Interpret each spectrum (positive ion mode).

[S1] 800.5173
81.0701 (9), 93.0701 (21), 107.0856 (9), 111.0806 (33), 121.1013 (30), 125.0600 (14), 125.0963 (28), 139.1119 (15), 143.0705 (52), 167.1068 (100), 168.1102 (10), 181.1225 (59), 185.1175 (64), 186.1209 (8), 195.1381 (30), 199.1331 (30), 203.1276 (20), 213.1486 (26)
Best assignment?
Likely formula C42H70O13 ([M+NH4]+, ion C42H74NO13+). Class: Carboxylic acids and derivatives. (p = 0.93). Eluted at 367 s.
Annotated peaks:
81.0701: C6H9+
93.0701: C7H9+
107.0856: C8H11+
111.0806: C7H11O+
121.1013: C9H13+
125.0600: C7H9O2+
125.0963: C8H13O+
139.1119: C9H15O+
143.0705: C7H11O3+
167.1068: C10H15O2+
181.1225: C11H17O2+
185.1175: C10H17O3+
195.1381: C12H19O2+
199.1331: C11H19O3+
203.1276: C10H19O4+
213.1486: C12H21O3+
Structure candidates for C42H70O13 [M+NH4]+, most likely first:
15% CCC(O)CC1CCC(C(C)C(=O)OC(C)CC2CCC(C(C)C(=O)OC(CC)CC3CCC(C(C)C(=O)OC(C)CC4CCC(C(C)C(=O)O)O4)O3)O2)O1
10% CCC(O)CC1CCC(C(C)C(=O)OC(CC)CC2CCC(C(C)C(=O)OC(C)CC3CCC(C(C)C(=O)OC(C)CC4CCC(C(C)C(=O)O)O4)O3)O2)O1
75% other

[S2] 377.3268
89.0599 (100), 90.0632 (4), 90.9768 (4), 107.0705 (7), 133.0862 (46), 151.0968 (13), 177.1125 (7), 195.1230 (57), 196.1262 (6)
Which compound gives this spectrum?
Likely formula C21H44O5 ([M+H]+, ion C21H45O5+). Class: Organooxygen compounds. (p = 0.99). Eluted at 369 s.
Annotated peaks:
107.0705: C4H11O3+
151.0968: C6H15O4+
195.1230: C8H19O5+
Structure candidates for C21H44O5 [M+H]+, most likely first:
46% 2-[2-[2-(2-tridecoxyethoxy)ethoxy]ethoxy]ethanol, CCCCCCCCCCCCCOCCOCCOCCOCCO
3% 2-[2-[2-[2-(11-methyldodecoxy)ethoxy]ethoxy]ethoxy]ethanol, CC(C)CCCCCCCCCCOCCOCCOCCOCCO
51% other

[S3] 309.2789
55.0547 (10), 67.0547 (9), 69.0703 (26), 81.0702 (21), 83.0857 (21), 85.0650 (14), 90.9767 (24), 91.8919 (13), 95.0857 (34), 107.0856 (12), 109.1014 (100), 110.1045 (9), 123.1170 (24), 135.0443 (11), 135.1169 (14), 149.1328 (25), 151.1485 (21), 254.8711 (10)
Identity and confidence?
The ion is C20H37O2+. (p = 1.00). Eluted at 327 s.
Annotated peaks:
55.0547: C4H7+
67.0547: C5H7+
69.0703: C5H9+
81.0702: C6H9+
83.0857: C6H11+
85.0650: C5H9O+
95.0857: C7H11+
107.0856: C8H11+
109.1014: C8H13+
123.1170: C9H15+
135.1169: C10H15+
149.1328: C11H17+
151.1485: C11H19+

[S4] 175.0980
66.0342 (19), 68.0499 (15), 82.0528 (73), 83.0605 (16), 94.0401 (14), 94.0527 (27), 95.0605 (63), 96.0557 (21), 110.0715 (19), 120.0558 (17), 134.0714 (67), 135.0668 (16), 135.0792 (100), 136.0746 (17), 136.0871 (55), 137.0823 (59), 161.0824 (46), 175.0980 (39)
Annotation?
The ion is C9H11N4+. (p = 0.94). Eluted at 485 s.
Annotated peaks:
66.0342: C4H4N+
68.0499: C4H6N+
83.0605: C4H7N2+ (C5H4N2 lost)
94.0401: C4H4N3+ (C5H7N lost)
94.0527: C5H6N2+•
95.0605: C5H7N2+ (C4H4N2 lost)
96.0557: C4H6N3+ (C5H5N lost)
110.0715: C5H8N3+ (C4H3N lost)
120.0558: C6H6N3+ (C3H5N lost)
134.0714: C7H8N3+ (C2H3N lost)
135.0668: C6H7N4+ (C3H4 lost)
135.0792: C7H9N3+•
136.0871: C7H10N3+ (C2HN lost)
137.0823: C6H9N4+ (C3H2 lost)
161.0824: C8H9N4+ (CH2 lost)
175.0980: precursor

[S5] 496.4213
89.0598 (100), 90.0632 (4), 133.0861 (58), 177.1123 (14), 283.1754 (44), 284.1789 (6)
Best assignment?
Likely formula C26H54O7 ([M+NH4]+, ion C26H58NO7+). Class: Organooxygen compounds. (p = 0.92). Eluted at 386 s.
Annotated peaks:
283.1754: C12H27O7+
Structure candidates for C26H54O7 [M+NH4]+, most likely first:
30% 3,6,9,12,15,18-Hexaoxadotriacontan-1-ol, CCCCCCCCCCCCCCOCCOCCOCCOCCOCCOCCO
7% CCCCCCCCCCCCC(C)OCCOCCOCCOCCOCCOCCO (in silico)
63% other

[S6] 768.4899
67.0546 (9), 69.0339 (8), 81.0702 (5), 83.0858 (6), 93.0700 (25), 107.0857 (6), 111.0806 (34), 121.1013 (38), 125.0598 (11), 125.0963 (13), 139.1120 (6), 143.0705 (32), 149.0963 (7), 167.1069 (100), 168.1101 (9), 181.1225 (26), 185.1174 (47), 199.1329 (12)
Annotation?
Monactin, C41H66O12, [M+NH4]+, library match (level 2). SMILES C1CC2OC1CC(C)OC(=O)C(C)C1CCC(CC(C)OC(=O)C(C)C3CCC(CC(C)OC(=O)C(C)C4CCC(CC(CC)OC(=O)C2C)O4)O3)O1. (Phenylpropanoids and polyketides / Macrolides and analogues). Eluted at 433 s.
Annotated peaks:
67.0546: C5H7+
69.0339: C4H5O+
81.0702: C6H9+
83.0858: C6H11+
93.0700: C7H9+
107.0857: C8H11+
111.0806: C7H11O+
121.1013: C9H13+
125.0598: C7H9O2+
125.0963: C8H13O+
143.0705: C7H11O3+
149.0963: C10H13O+
167.1069: C10H15O2+
181.1225: C11H17O2+
185.1174: C10H17O3+
199.1329: C11H19O3+

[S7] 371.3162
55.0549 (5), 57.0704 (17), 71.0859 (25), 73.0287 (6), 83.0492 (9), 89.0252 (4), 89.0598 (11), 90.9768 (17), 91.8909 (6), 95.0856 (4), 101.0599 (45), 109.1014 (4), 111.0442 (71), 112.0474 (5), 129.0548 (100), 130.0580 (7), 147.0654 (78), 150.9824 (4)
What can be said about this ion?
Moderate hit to Di(2-ethylhexyl) adipate, CCCCC(CC)COC(=O)CCCCC(=O)OCC(CC)CCCC; C22H42O4 as [M+H]+. The formula is firmer than the structure. Belongs to Lipids and lipid-like molecules / Fatty Acyls. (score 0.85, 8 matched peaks). Eluted at 443 s.
Annotated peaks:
55.0549: C4H7+
57.0704: C4H9+
71.0859: C5H11+
83.0492: C5H7O+
101.0599: C5H9O2+
111.0442: C6H7O2+
129.0548: C6H9O3+
147.0654: C6H11O4+

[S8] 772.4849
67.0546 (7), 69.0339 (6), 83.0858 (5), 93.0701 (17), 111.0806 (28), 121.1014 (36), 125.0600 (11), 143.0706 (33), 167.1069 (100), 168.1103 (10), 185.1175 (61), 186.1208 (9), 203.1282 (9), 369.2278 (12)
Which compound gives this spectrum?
Likely formula C40H66O13 ([M+NH4]+, ion C40H70NO13+). Class: Carboxylic acids and derivatives. (p = 0.94). Eluted at 343 s.
Annotated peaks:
67.0546: C5H7+
69.0339: C4H5O+
83.0858: C6H11+
93.0701: C7H9+
111.0806: C7H11O+
121.1014: C9H13+
125.0600: C7H9O2+
143.0706: C7H11O3+
167.1069: C10H15O2+
185.1175: C10H17O3+
203.1282: C10H19O4+
369.2278: C20H33O6+
Structure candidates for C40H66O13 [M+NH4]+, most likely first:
16% CC(O)CC1CCC(C(C)C(=O)OC(C)CC2CCC(C(C)C(=O)OC(C)CC3CCC(C(C)C(=O)OC(C)CC4CCC(C(C)C(=O)O)O4)O3)O2)O1 (in silico)
84% other

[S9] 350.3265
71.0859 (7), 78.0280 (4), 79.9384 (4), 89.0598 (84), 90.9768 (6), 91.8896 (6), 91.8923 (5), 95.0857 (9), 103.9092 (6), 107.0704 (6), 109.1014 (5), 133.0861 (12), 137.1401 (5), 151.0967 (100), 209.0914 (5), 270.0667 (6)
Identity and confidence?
Likely formula C19H40O4 ([M+NH4]+, ion C19H44NO4+). Class: Organooxygen compounds. (p = 0.92). Eluted at 428 s.
Annotated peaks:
71.0859: C5H11+
95.0857: C7H11+
107.0704: C4H11O3+
109.1014: C8H13+
151.0967: C6H15O4+
Structure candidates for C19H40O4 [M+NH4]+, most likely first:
50% 2-[2-(2-tridecoxyethoxy)ethoxy]ethanol, CCCCCCCCCCCCCOCCOCCOCCO
9% 2-[2-(2-tridecan-2-yloxyethoxy)ethoxy]ethanol, CCCCCCCCCCCC(C)OCCOCCOCCO
41% other

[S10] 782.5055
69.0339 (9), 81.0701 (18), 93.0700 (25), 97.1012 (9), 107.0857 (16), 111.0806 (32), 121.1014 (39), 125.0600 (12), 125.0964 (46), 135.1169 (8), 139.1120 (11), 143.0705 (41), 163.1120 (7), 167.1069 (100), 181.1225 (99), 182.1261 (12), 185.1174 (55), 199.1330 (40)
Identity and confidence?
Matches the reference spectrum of Dinactin. Formula C42H68O12, ion [M+NH4]+, structure CCC1CC2CCC(O2)C(C)C(=O)OC(C)CC2CCC(O2)C(C)C(=O)OC(CC)CC2CCC(O2)C(C)C(=O)OC(C)CC2CCC(O2)C(C)C(=O)O1. Belongs to Phenylpropanoids and polyketides > Macrolides and analogues. Eluted at 444 s.
Annotated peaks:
69.0339: C4H5O+
81.0701: C6H9+
93.0700: C7H9+
97.1012: C7H13+
107.0857: C8H11+
111.0806: C7H11O+
121.1014: C9H13+
125.0600: C7H9O2+
125.0964: C8H13O+
139.1120: C9H15O+
143.0705: C7H11O3+
163.1120: C11H15O+
167.1069: C10H15O2+
181.1225: C11H17O2+
185.1174: C10H17O3+
199.1330: C11H19O3+

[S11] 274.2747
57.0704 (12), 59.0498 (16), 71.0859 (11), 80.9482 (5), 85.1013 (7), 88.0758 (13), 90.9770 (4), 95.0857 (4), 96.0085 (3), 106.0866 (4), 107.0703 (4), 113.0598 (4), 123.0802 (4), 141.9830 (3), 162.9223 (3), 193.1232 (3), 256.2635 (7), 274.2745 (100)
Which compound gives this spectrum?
The ion is C16H36NO2+. (p = 1.00). Eluted at 361 s.
Annotated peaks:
57.0704: C4H9+
59.0498: C3H7O+
71.0859: C5H11+
85.1013: C6H13+
88.0758: C4H10NO+
95.0857: C7H11+
106.0866: C4H12NO2+
256.2635: C16H34NO+ (H2O lost)
274.2745: precursor
Structure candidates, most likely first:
35% Lauryldiethanolamine, CCCCCCCCCCCCN(CCO)CCO as [M+H]+
7% Palmitic acid, CCCCCCCCCCCCCCCC(=O)O as [M+NH4]+
58% other

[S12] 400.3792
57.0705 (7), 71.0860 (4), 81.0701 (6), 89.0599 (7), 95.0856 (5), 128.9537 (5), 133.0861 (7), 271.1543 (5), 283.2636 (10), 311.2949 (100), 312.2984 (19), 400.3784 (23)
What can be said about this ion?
The ion is C24H50NO3+. (p = 0.98). Eluted at 373 s.
Annotated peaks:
57.0705: C4H9+
71.0860: C5H11+
81.0701: C6H9+
95.0856: C7H11+
283.2636: C18H35O2+
311.2949: C20H39O2+ (C4H11NO lost)
400.3784: precursor
Structure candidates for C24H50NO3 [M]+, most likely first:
42% 2-hydroxyethyl-dimethyl-(2-octadecanoyloxyethyl)azanium, CCCCCCCCCCCCCCCCCC(=O)OCC[N+](C)(C)CCO
58% other

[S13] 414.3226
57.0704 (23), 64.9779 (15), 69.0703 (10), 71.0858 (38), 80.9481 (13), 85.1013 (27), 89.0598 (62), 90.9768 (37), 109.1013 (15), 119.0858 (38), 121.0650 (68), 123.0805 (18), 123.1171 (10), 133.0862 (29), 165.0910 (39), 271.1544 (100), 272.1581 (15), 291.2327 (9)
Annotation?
The ion is C23H44NO5+. (p = 1.00). Eluted at 346 s.
Annotated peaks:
57.0704: C4H9+
69.0703: C5H9+
71.0858: C5H11+
85.1013: C6H13+
109.1013: C8H13+
119.0858: C9H11+
121.0650: C8H9O+
123.0805: C8H11O+
123.1171: C9H15+
165.0910: C10H13O2+
271.1544: C14H23O5+

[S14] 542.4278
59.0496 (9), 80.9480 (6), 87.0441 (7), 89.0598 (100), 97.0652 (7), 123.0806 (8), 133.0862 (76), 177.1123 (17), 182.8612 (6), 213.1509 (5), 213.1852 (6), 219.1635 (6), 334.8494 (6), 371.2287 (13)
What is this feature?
Likely formula C27H56O9 ([M+NH4]+, ion C27H60NO9+). Class: Organooxygen compounds. (p = 0.96). Eluted at 326 s.
Annotated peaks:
59.0496: C3H7O+
87.0441: C4H7O2+
89.0598: C4H9O2+
97.0652: C6H9O+
123.0806: C8H11O+
133.0862: C6H13O3+
177.1123: C8H17O4+
213.1852: C13H25O2+
371.2287: C16H35O9+
Structure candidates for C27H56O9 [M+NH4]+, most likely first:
18% CCCCCCCCCCCOCCOCCOCCOCCOCCOCCOCCOCCO
10% CCCCCCCCCC(C)OCCOCCOCCOCCOCCOCCOCCOCCO (in silico)
4% CCCCCCCCC(CC)OCCOCCOCCOCCOCCOCCOCCOCCO (in silico)
68% other

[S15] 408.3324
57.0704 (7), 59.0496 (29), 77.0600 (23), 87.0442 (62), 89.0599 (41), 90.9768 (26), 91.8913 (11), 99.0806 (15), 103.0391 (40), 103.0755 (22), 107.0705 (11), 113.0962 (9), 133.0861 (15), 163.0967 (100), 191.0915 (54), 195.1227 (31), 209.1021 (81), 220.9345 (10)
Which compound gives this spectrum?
Likely formula C21H42O6 ([M+NH4]+, ion C21H46NO6+). (p = 0.94). Eluted at 367 s.
Annotated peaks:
57.0704: C4H9+
59.0496: C3H7O+
77.0600: C3H9O2+
87.0442: C4H7O2+
99.0806: C6H11O+
103.0391: C4H7O3+
103.0755: C5H11O2+
107.0705: C4H11O3+
113.0962: C7H13O+
163.0967: C7H15O4+
191.0915: C8H15O5+
195.1227: C8H19O5+
209.1021: C8H17O6+
Structure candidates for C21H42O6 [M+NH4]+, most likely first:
30% 2-[2-[2-(2-tridecoxyethoxy)ethoxy]ethoxy]acetic acid, CCCCCCCCCCCCCOCCOCCOCCOCC(=O)O
70% other

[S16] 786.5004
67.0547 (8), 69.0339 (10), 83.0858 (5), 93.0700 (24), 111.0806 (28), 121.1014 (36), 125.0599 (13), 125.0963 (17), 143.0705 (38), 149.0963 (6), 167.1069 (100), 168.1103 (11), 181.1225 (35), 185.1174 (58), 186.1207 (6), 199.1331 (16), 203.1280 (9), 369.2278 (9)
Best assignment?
Level 2: C41H68O13 | [M+NH4]+ | CCC(O)CC1CCC(C(C)C(=O)OC(C)CC2CCC(C(C)C(=O)OC(C)CC3CCC(C(C)C(=O)OC(C)CC4CCC(C(C)C(=O)O)O4)O3)O2)O1. Belongs to Organic acids and derivatives > Carboxylic acids and derivatives. Eluted at 354 s.
Annotated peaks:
67.0547: C5H7+
69.0339: C4H5O+
83.0858: C6H11+
93.0700: C7H9+
111.0806: C7H11O+
121.1014: C9H13+
125.0599: C7H9O2+
125.0963: C8H13O+
143.0705: C7H11O3+ (piece *C1CCC(C(C)C(=O)O)O1)
149.0963: C10H13O+
167.1069: C10H15O2+
181.1225: C11H17O2+
185.1174: C10H17O3+ (piece *C(C)CC1CCC(C(C)C(=O)O)O1)
199.1331: C11H19O3+ (piece *C(=O)C(C)C1CCC(CC(O)CC)O1)
203.1280: C10H19O4+ (piece *OC(C)CC1CCC(C(C)C(=O)O)O1)

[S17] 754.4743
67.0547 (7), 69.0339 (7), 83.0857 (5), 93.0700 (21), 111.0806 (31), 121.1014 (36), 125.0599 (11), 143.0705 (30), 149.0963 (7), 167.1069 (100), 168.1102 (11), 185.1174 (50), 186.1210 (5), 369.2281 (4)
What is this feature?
Likely formula C40H64O12 ([M+NH4]+, ion C40H68NO12+). Class: Macrolides and analogues. (p = 1.00). Eluted at 423 s.
Annotated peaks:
67.0547: C5H7+
69.0339: C4H5O+
83.0857: C6H11+
93.0700: C7H9+
111.0806: C7H11O+
121.1014: C9H13+
125.0599: C7H9O2+
143.0705: C7H11O3+
149.0963: C10H13O+
167.1069: C10H15O2+
185.1174: C10H17O3+
369.2281: C20H33O6+
Structure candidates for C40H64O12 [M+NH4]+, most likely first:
30% Nonactin, CC1CC2CCC(O2)C(C)C(=O)OC(C)CC2CCC(O2)C(C)C(=O)OC(C)CC2CCC(O2)C(C)C(=O)OC(C)CC2CCC(O2)C(C)C(=O)O1
70% other

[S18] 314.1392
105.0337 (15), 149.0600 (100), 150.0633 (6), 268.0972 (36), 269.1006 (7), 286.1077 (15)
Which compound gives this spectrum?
The ion is C18H20NO4+. Class: Coumarins and derivatives. (p = 1.00). Eluted at 435 s.
Annotated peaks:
105.0337: C7H5O+
149.0600: C9H9O2+
268.0972: C16H14NO3+ (C2H6O lost)
286.1077: C16H16NO4+ (C2H4 lost)

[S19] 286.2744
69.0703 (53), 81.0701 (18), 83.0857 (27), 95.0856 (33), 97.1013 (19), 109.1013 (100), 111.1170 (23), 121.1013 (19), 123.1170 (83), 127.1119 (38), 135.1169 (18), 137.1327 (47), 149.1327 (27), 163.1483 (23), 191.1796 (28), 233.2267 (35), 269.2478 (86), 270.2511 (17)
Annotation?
Likely formula C17H32O2 ([M+NH4]+, ion C17H36NO2+). (p = 0.96). Eluted at 334 s.
Annotated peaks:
69.0703: C5H9+
81.0701: C6H9+
83.0857: C6H11+
95.0856: C7H11+
97.1013: C7H13+
109.1013: C8H13+
111.1170: C8H15+
121.1013: C9H13+
123.1170: C9H15+
127.1119: C8H15O+
135.1169: C10H15+
137.1327: C10H17+
149.1327: C11H17+
191.1796: C14H23+ (C3H13NO2 lost)
233.2267: C17H29+ (2 H2O + NH3 lost)
269.2478: C17H33O2+ (NH3 lost)

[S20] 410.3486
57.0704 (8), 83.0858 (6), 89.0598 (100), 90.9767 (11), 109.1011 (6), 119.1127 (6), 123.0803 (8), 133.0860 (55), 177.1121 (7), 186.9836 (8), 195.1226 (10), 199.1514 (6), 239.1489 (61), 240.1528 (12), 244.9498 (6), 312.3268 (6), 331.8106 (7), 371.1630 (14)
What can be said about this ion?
Likely formula C21H44O6 ([M+NH4]+, ion C21H48NO6+). Class: Organooxygen compounds. (p = 0.95). Eluted at 330 s.
Annotated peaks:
57.0704: C4H9+
83.0858: C6H11+
109.1011: C8H13+
123.0803: C8H11O+
195.1226: C8H19O5+
239.1489: C10H23O6+
312.3268: C20H42NO+ (CH6O5 lost)
Structure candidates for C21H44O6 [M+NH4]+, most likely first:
43% 2-[2-[2-[2-(2-undecoxyethoxy)ethoxy]ethoxy]ethoxy]ethanol, CCCCCCCCCCCOCCOCCOCCOCCOCCO
19% CCCCCCCCCC(C)OCCOCCOCCOCCOCCO
6% CCCCCCCCC(CC)OCCOCCOCCOCCOCCO
32% other

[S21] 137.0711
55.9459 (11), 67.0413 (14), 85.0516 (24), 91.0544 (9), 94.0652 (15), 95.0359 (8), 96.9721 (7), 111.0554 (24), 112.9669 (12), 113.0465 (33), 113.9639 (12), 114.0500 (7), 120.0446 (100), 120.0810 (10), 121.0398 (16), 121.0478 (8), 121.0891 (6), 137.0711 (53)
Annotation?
The ion is C7H9N2O+. (p = 0.99). Eluted at 381 s.
Annotated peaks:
94.0652: C6H8N+ (HNCO lost)
111.0554: C5H7N2O+ (C2H2 lost)
120.0446: C7H6NO+ (NH3 lost)
121.0398: C6H5N2O+ (CH4 lost)
137.0711: precursor

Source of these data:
MS platform: Q Exactive
This injection: method: C18 positive mode DDA Q Exactive; run type: pooled QC
Study: Maternal Infant Mouse Antibiotics
Repository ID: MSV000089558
